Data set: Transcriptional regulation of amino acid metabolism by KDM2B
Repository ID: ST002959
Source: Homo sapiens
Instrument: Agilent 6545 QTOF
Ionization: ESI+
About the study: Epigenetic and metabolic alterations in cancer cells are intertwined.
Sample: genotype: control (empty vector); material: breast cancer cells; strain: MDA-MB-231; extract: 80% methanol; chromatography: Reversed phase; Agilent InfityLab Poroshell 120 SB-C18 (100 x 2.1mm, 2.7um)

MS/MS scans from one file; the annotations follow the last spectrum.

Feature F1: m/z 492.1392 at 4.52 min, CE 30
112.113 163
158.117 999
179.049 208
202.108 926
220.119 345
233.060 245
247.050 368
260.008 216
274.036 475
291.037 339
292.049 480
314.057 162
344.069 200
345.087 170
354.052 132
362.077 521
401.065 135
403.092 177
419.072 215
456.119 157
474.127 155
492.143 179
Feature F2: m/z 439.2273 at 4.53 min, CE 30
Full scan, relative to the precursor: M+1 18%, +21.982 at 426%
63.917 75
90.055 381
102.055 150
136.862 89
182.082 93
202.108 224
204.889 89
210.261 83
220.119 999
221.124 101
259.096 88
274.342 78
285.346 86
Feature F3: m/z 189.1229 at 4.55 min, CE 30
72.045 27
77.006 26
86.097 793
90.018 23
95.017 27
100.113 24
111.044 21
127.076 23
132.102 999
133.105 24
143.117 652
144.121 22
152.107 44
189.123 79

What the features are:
F1 (492.1392): Best formula C18H18FN9O7 as [M+H]+; not identified further.
Fragment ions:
- 492.143 C18H19FN9O7+ (precursor)
- 456.119 C18H15FN9O5+
- 401.065 C16H10FN6O6+
- 354.052 C15H7FN6O4+•
- 345.087 C13H10FN8O3+
- 292.049 C11H7FN5O4+
- 291.037 C11H7N4O6+
- 247.050 C8H4FN8O+
- 112.113 C7H14N+
F2 (439.2273): Composition C18H35N2O10+; not identified further.
Fragment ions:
- 220.119 C9H18NO5+
- 202.108 C9H16NO4+
- 182.082 C9H12NO3+
- 102.055 C4H8NO2+
- 90.055 C3H8NO2+
F3 (189.1229): C8H17N2O3+; most likely C8H16N2O3 as [M+H]+. No structure assigned. Likely class: Carboxylic acids and derivatives. Estimated probability 0.95.
Fragment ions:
- 189.123 C8H17N2O3+ (precursor)
- 132.102 C6H14NO2+
- 86.097 C5H12N+
Candidates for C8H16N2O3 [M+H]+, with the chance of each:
- 0.15 Gly-Ile, CCC(C)C(NC(=O)CN)C(=O)O
- 0.12 Gly-Leu, CC(C)CC(NC(=O)CN)C(=O)O
- 0.73 other
